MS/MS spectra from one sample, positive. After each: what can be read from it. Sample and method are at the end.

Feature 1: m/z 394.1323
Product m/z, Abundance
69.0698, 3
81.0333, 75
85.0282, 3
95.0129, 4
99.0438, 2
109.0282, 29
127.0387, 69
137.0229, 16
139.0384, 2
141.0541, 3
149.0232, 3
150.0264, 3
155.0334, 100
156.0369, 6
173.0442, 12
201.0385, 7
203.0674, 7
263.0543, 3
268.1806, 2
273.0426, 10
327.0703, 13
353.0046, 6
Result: C15H24NO11+; most likely C15H20O11 as [M+NH4]+. No structure assigned. It comes off at 72 s.
Peaks: 81.0333 C5H5O+; 95.0129 C5H3O2+; 109.0282 C6H5O2+; 127.0387 C6H7O3+; 137.0229 C7H5O3+; 155.0334 C7H7O4+; 173.0442 C7H9O5+; 201.0385 C8H9O6+ (loss of C7H15NO5); 327.0703 C14H15O9+ (loss of CH9NO2)

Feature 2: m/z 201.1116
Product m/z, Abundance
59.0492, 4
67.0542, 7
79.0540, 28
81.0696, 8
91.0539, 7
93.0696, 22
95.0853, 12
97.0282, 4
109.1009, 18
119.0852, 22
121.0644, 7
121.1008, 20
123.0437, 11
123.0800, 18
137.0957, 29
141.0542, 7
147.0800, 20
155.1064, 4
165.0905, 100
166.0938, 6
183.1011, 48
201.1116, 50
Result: Ion formula C10H17O4+; adduct and structure open. It comes off at 73 s.
Peaks: 67.0542 C5H7+ (loss of C5H10O4); 79.0540 C6H7+ (loss of C4H10O4); 81.0696 C6H9+ (loss of C4H8O4); 91.0539 C7H7+ (loss of C3H10O4); 93.0696 C7H9+ (loss of C3H8O4); 95.0853 C7H11+ (loss of C3H6O4); 97.0282 C5H5O2+ (loss of C5H12O2); 109.1009 C8H13+ (loss of C2H4O4); 119.0852 C9H11+ (loss of CH6O4); 121.0644 C8H9O+ (loss of C2H8O3); 123.0437 C7H7O2+ (loss of C3H10O2); 123.0800 C8H11O+ (loss of C2H6O3); 137.0957 C9H13O+ (loss of CH2O2 + H2O); 141.0542 C7H9O3+ (loss of C3H8O); 147.0800 C10H11O+ (loss of 3 H2O); 165.0905 C10H13O2+ (loss of 2 H2O); 183.1011 C10H15O3+ (loss of H2O); 201.1116 precursor

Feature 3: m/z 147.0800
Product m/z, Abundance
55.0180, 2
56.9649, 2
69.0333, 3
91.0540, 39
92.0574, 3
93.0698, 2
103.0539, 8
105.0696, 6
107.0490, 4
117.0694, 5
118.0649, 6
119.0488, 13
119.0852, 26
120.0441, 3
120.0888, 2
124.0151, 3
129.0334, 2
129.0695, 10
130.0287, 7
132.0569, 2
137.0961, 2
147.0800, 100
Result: Ion formula C10H11O+; adduct and structure open. It comes off at 74 s.
Peaks: 55.0180 C3H3O+ (loss of C7H8); 69.0333 C4H5O+ (loss of C6H6); 91.0540 C7H7+ (loss of C3H4O); 93.0698 C7H9+ (loss of C3H2O); 103.0539 C8H7+ (loss of C2H4O); 105.0696 C8H9+ (loss of C2H2O); 107.0490 C7H7O+ (loss of C3H4); 117.0694 C9H9+ (loss of CH2O); 119.0488 C8H7O+ (loss of C2H4); 119.0852 C9H11+ (loss of CO); 129.0695 C10H9+ (loss of H2O); 147.0800 precursor

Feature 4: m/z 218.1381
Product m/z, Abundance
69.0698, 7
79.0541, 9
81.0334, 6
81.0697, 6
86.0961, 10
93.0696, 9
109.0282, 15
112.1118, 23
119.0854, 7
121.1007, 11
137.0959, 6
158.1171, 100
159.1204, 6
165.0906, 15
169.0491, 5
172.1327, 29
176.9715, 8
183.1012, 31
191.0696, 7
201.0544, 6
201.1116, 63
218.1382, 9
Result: Ion formula C10H20NO4+; adduct and structure open. It comes off at 77 s.
Peaks: 69.0698 C5H9+ (loss of C5H11NO4); 79.0541 C6H7+ (loss of C4H13NO4); 81.0334 C5H5O+ (loss of C5H15NO3); 81.0697 C6H9+ (loss of C4H11NO4); 86.0961 C5H12N+ (loss of C5H8O4); 93.0696 C7H9+ (loss of C3H11NO4); 109.0282 C6H5O2+ (loss of C4H15NO2); 112.1118 C7H14N+ (loss of C3H6O4); 119.0854 C9H11+ (loss of CH9NO4); 137.0959 C9H13O+ (loss of CH7NO3); 158.1171 C8H16NO2+ (loss of C2H4O2); 165.0906 C10H13O2+ (loss of 2 H2O + NH3); 172.1327 C9H18NO2+ (loss of CH2O2); 183.1012 C10H15O3+ (loss of H2O + NH3); 201.1116 C10H17O4+ (loss of NH3); 218.1382 precursor

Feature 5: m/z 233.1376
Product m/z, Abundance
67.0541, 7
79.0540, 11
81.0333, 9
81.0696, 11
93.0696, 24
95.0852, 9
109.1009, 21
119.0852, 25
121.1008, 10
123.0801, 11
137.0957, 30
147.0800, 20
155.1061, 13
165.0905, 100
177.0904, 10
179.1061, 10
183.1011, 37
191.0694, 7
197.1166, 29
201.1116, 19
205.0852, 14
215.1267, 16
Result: C11H21O5+; most likely C11H20O5 as [M+H]+. No structure assigned. It comes off at 80 s.
Peaks: 67.0541 C5H7+ (loss of C6H14O5); 79.0540 C6H7+ (loss of C5H14O5); 81.0333 C5H5O+ (loss of C6H16O4); 81.0696 C6H9+ (loss of C5H12O5); 93.0696 C7H9+ (loss of C4H12O5); 95.0852 C7H11+ (loss of C4H10O5); 109.1009 C8H13+ (loss of C3H8O5); 119.0852 C9H11+ (loss of C2H10O5); 123.0801 C8H11O+ (loss of C3H10O4); 137.0957 C9H13O+ (loss of C2H8O4); 147.0800 C10H11O+ (loss of CH10O4); 155.1061 C9H15O2+ (loss of C2H6O3); 165.0905 C10H13O2+ (loss of CH8O3); 179.1061 C11H15O2+ (loss of 3 H2O); 183.1011 C10H15O3+ (loss of CH6O2); 197.1166 C11H17O3+ (loss of 2 H2O); 201.1116 C10H17O4+ (loss of CH4O); 215.1267 C11H19O4+ (loss of H2O)

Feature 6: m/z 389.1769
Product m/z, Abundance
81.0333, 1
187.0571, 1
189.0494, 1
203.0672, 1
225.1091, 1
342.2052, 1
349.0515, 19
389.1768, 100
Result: No confident match or formula. It comes off at 80 s.

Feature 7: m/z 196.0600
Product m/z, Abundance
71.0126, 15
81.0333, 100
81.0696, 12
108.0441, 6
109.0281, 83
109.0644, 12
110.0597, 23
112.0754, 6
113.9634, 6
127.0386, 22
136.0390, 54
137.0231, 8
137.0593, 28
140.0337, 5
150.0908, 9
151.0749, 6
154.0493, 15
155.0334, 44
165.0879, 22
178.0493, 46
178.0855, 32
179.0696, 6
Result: Ion formula C9H10NO4+; adduct and structure open. It comes off at 81 s.
Peaks: 71.0126 C3H3O2+ (loss of C6H7NO2); 81.0333 C5H5O+ (loss of C4H5NO3); 81.0696 C6H9+ (loss of C3HNO4); 108.0441 C6H6NO+ (loss of C3H4O3); 109.0281 C6H5O2+ (loss of C3H5NO2); 109.0644 C7H9O+ (loss of C2HNO3); 110.0597 C6H8NO+ (loss of C3H2O3); 112.0754 C6H10NO+ (loss of C3O3); 127.0386 C6H7O3+ (loss of C3H3NO); 136.0390 C7H6NO2+ (loss of C2H4O2); 137.0231 C7H5O3+ (loss of C2H5NO); 137.0593 C8H9O2+ (loss of CHNO2); 140.0337 C6H6NO3+ (loss of C3H4O); 154.0493 C7H8NO3+ (loss of C2H2O); 155.0334 C7H7O4+ (loss of C2H3N); 178.0493 C9H8NO3+ (loss of H2O)

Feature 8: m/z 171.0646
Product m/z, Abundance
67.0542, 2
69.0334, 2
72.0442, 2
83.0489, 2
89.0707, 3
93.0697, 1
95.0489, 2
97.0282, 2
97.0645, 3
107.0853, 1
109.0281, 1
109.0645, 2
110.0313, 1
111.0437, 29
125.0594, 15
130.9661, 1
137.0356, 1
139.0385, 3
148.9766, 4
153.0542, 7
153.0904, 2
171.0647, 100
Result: C8H11O4+; most likely C8H10O4 as [M+H]+. No structure assigned. It comes off at 81 s.
Structure candidates for C8H10O4 [M+H]+, most likely first: Penicillic acid, C=C(C)C(=O)C(=CC(=O)O)OC (14%); 5-hydroxy-4-methoxy-5-prop-1-en-2-ylfuran-2-one, C=C(C)C1(O)OC(=O)C=C1OC (6%); none of these (80%)
Peaks: 67.0542 C5H7+ (loss of C3H4O4); 69.0334 C4H5O+ (loss of C4H6O3); 83.0489 C5H7O+ (loss of C3H4O3); 93.0697 C7H9+ (loss of CH2O4); 95.0489 C6H7O+ (loss of C2H4O3); 97.0282 C5H5O2+ (loss of C3H6O2); 97.0645 C6H9O+ (loss of C2H2O3); 109.0281 C6H5O2+ (loss of C2H6O2); 109.0645 C7H9O+ (loss of CH2O3); 111.0437 C6H7O2+ (loss of C2H4O2); 125.0594 C7H9O2+ (loss of CH2O2); 139.0385 C7H7O3+ (loss of CH4O); 153.0542 C8H9O3+ (loss of H2O); 171.0647 precursor

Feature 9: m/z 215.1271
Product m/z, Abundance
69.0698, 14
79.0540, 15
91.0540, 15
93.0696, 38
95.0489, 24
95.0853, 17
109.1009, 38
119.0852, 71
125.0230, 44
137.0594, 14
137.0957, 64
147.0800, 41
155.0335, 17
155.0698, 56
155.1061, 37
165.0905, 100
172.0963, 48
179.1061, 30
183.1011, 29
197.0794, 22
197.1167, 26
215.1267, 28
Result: C11H19O4+; most likely C11H18O4 as [M+H]+. No structure assigned. It comes off at 82 s.
Peaks: 69.0698 C5H9+ (loss of C6H10O4); 79.0540 C6H7+ (loss of C5H12O4); 91.0540 C7H7+ (loss of C4H12O4); 93.0696 C7H9+ (loss of C4H10O4); 95.0489 C6H7O+ (loss of C5H12O3); 95.0853 C7H11+ (loss of C4H8O4); 109.1009 C8H13+ (loss of C3H6O4); 119.0852 C9H11+ (loss of C2H8O4); 137.0594 C8H9O2+ (loss of C3H10O2); 137.0957 C9H13O+ (loss of C2H6O3); 147.0800 C10H11O+ (loss of CH8O3); 155.0698 C8H11O3+ (loss of C3H8O); 155.1061 C9H15O2+ (loss of C2H4O2); 165.0905 C10H13O2+ (loss of CH6O2); 179.1061 C11H15O2+ (loss of 2 H2O); 183.1011 C10H15O3+ (loss of CH4O); 197.1167 C11H17O3+ (loss of H2O); 215.1267 precursor

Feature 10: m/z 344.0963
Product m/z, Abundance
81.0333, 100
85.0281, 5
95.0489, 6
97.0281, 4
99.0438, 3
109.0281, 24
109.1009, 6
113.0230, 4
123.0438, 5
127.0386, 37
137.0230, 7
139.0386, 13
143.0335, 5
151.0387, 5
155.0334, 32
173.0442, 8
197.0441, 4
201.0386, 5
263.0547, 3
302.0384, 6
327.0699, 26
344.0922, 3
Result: C14H18NO9+; most likely C14H14O9 as [M+NH4]+. No structure assigned. It comes off at 82 s.
Peaks: 81.0333 C5H5O+; 85.0281 C4H5O2+; 95.0489 C6H7O+; 109.0281 C6H5O2+; 109.1009 C8H13+; 123.0438 C7H7O2+; 127.0386 C6H7O3+; 137.0230 C7H5O3+; 139.0386 C7H7O3+; 143.0335 C6H7O4+; 151.0387 C8H7O3+ (loss of C6H11NO6); 155.0334 C7H7O4+ (loss of C7H11NO5); 173.0442 C7H9O5+ (loss of C7H9NO4); 201.0386 C8H9O6+ (loss of C6H9NO3); 327.0699 C14H15O9+ (loss of NH3)

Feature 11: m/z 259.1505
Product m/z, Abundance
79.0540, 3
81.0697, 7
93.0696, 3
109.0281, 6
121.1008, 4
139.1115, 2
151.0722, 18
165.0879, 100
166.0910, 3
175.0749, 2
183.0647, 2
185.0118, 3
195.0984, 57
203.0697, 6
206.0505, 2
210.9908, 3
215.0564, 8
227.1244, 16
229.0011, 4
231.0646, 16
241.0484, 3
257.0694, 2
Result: C9H19N6O3+; most likely C9H18N6O3 as [M+H]+. No structure assigned. It comes off at 83 s.
Structure candidates for C9H18N6O3 [M+H]+, most likely first: COCNc1nc(NCOC)nc(NCOC)n1 (45%); COCNc1nc(N)nc(N(COC)COC)n1 (24%); none of these (31%)
Peaks: 165.0879 C6H9N6+ (loss of C3H10O3); 195.0984 C7H11N6O+ (loss of C2H8O2); 227.1244 C8H15N6O2+ (loss of CH4O)

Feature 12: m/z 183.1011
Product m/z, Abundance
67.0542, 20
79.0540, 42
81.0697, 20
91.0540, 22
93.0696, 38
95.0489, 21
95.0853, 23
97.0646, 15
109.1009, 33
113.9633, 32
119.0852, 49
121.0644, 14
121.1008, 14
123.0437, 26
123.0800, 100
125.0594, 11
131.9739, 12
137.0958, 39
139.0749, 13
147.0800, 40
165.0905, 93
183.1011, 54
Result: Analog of Dihydroactinidiolide (CC1(C)CCCC2(C)OC(=O)C=C12); mass difference +1.9793, +O -CH2. 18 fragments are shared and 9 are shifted. Ion C10H15O3+, neutral C10H14O3. Treat the relationship as a lead only. May be an in-source fragment of scan 9. It comes off at 85 s.
Peaks: 67.0542 C5H7+ (loss of C5H8O3); 79.0540 C6H7+ (loss of C4H8O3); 81.0697 C6H9+ (loss of C4H6O3); 91.0540 C7H7+ (loss of C3H8O3); 93.0696 C7H9+ (loss of C3H6O3); 95.0489 C6H7O+ (loss of C4H8O2); 95.0853 C7H11+ (loss of C3H4O3); 97.0646 C6H9O+ (loss of C4H6O2); 109.1009 C8H13+ (loss of C2H2O3); 119.0852 C9H11+ (loss of CH2O2 + H2O); 121.0644 C8H9O+ (loss of C2H6O2); 123.0437 C7H7O2+ (loss of C3H8O); 123.0800 C8H11O+ (loss of C2H4O2); 125.0594 C7H9O2+ (loss of C3H6O); 137.0958 C9H13O+ (loss of CH2O2); 139.0749 C8H11O2+ (loss of C2H4O); 147.0800 C10H11O+ (loss of 2 H2O); 165.0905 C10H13O2+ (loss of H2O); 183.1011 precursor

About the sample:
Species: Alternaria
MS platform: Q Exactive
Preparation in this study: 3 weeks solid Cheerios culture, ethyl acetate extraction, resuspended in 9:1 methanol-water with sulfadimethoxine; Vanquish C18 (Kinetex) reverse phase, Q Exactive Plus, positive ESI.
Material: fungal culture extract
Method: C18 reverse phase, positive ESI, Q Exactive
Time: 3 weeks
Extract: ethyl acetate
Title: Chemical and Genetic Fungal Diversity
Keywords: LCMS, ALTERNARIA
Accession: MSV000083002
